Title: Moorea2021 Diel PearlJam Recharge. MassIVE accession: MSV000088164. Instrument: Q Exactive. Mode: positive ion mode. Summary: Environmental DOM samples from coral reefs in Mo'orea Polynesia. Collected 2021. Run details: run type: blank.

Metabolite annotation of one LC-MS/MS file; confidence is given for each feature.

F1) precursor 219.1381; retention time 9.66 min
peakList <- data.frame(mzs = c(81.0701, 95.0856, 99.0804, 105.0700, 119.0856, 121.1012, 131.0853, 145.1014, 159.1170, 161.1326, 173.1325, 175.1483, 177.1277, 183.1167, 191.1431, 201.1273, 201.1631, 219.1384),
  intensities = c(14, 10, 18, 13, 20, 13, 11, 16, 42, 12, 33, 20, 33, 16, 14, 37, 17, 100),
  annotation = c("C6H9+", "C7H11+", "C6H11O+", "C8H9+", "C9H11+", "C9H13+ (loss of C5H6O2)", "C10H11+ (loss of C4H8O2)", "C11H13+ (loss of C3H6O2)", "C12H15+ (loss of C2H4O2)", "C12H17+ (loss of C2H2O2)", "C13H17+ (loss of CH2O2)", "C13H19+ (loss of CO2)", "C12H17O+ (loss of C2H2O)", "C14H15+ (loss of 2 H2O)", "C13H19O+ (loss of CO)", "C14H17O+ (loss of H2O)", NA, "C14H19O2+ (precursor)"))
Annotation: Composition C14H19O2+; not identified further.

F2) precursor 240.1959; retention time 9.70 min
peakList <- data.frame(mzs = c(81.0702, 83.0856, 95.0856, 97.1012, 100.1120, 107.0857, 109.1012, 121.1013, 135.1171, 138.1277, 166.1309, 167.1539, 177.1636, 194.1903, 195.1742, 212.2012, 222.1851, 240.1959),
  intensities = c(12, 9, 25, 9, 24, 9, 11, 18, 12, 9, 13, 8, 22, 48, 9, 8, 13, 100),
  annotation = c("C6H9+", "C6H11+", "C7H11+", "C7H13+", "C6H14N+", "C8H11+", "C8H13+", "C9H13+", "C10H15+", "C9H16N+", NA, NA, "C13H21+ (loss of CH5NO2)", "C13H24N+ (loss of CH2O2)", "C13H23O+ (loss of CH3NO)", "C13H26NO+ (loss of CO)", "C14H24NO+ (loss of H2O)", "C14H26NO2+ (precursor)"))
Annotation: Composition C14H26NO2+; not identified further.

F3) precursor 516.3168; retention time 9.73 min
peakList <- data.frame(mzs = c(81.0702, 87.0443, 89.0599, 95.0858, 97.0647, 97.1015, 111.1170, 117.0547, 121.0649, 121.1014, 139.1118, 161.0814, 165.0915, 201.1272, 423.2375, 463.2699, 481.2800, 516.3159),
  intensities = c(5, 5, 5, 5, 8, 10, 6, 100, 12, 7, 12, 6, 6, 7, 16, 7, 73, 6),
  annotation = c("C6H9+", "C4H7O2+", "C4H9O2+", "C7H11+", "C6H9O+", "C7H13+", "C8H15+", "C5H9O3+", "C8H9O+", "C9H13+", "C9H15O+", "C7H13O4+", "C10H13O2+", "C14H17O+", "C23H35O7+ (loss of C3H11NO2)", "C26H39O7+ (loss of 2 H2O + NH3)", "C26H41O8+ (loss of H2O + NH3)", "C26H46NO9+ (precursor)"))
Annotation: Likely formula C26H42O9 ([M+NH4]+, ion C26H46NO9+).

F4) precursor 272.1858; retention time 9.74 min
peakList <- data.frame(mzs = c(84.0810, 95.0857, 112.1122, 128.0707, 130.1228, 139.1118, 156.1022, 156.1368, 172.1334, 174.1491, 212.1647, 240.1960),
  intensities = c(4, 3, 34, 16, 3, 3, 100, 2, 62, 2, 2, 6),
  annotation = c(NA, NA, "C7H14N+", "C6H10NO2+", NA, NA, "C8H14NO2+", NA, "C9H18NO2+", NA, NA, NA))
Annotation: Likely formula C14H25NO4 ([M+H]+, ion C14H26NO4+).
Ranked candidates for C14H25NO4 [M+H]+: CC(=O)OCCC1CCCCN1C(=O)OC(C)(C)C (0.28); butan-2-yl 2-(2-acetyloxyethyl)piperidine-1-carboxylate, CCC(C)OC(=O)N1CCCCC1CCOC(C)=O (in silico) (0.03); none of these (0.69)

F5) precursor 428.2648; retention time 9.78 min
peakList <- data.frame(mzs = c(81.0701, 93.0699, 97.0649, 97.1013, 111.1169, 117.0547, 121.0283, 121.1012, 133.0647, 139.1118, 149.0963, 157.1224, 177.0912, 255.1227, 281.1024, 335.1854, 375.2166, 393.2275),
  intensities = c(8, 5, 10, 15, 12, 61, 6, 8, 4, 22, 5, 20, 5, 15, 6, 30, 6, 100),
  annotation = c("C6H9+", "C7H9+", "C6H9O+", "C7H13+", "C8H15+", "C5H9O3+", "C7H5O2+", "C9H13+", "C9H9O+", "C9H15O+", "C10H13O+", "C9H17O2+", "C11H13O2+", "C13H19O5+", NA, "C19H27O5+ (loss of C3H11NO2)", "C22H31O5+ (loss of 2 H2O + NH3)", "C22H33O6+ (loss of H2O + NH3)"))
Annotation: Likely formula C22H34O7 ([M+NH4]+, ion C22H38NO7+).

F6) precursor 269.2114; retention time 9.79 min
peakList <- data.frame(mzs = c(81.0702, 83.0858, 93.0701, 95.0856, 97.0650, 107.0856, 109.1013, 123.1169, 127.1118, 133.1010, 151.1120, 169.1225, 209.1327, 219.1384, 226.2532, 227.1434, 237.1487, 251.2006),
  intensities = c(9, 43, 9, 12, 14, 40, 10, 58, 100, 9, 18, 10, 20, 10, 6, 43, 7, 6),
  annotation = c("C6H9+", "C6H11+", "C7H9+", "C7H11+", "C6H9O+", "C8H11+", "C8H13+", "C9H15+", "C8H15O+", "C10H13+", "C10H15O+", "C10H17O2+", NA, NA, NA, NA, NA, "C16H27O2+ (loss of H2O)"))
Annotation: Composition C16H29O3+; not identified further.

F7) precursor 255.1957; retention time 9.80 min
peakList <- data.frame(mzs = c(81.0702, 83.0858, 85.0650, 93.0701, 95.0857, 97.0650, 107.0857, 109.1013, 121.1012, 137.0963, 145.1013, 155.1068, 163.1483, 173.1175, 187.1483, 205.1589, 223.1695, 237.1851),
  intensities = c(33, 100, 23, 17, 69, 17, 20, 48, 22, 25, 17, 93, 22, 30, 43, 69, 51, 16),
  annotation = c("C6H9+", "C6H11+", "C5H9O+", "C7H9+", "C7H11+", "C6H9O+", "C8H11+", "C8H13+", "C9H13+", "C9H13O+", NA, "C9H15O2+", "C12H19+ (loss of C3H8O3)", "C9H17O3+ (loss of C6H10)", "C14H19+ (loss of CH8O3)", "C14H21O+ (loss of CH6O2)", "C14H23O2+ (loss of CH4O)", "C15H25O2+ (loss of H2O)"))
Annotation: Composition C15H27O3+; not identified further.

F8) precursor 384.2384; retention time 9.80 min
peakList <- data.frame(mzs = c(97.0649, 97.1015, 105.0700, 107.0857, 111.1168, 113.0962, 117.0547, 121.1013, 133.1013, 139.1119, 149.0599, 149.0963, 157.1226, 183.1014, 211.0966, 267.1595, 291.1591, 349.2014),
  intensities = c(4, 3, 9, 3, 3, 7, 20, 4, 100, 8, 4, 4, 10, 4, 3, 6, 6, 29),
  annotation = c(NA, NA, "C8H9+", NA, NA, "C7H13O+", "C5H9O3+", NA, "C10H13+", "C9H15O+", NA, NA, "C9H17O2+", "C10H15O3+", NA, "C15H23O4+", "C17H23O4+ (loss of C3H11NO2)", "C20H29O5+ (loss of H2O + NH3)"))
Annotation: Likely formula C20H30O6 ([M+NH4]+, ion C20H34NO6+).
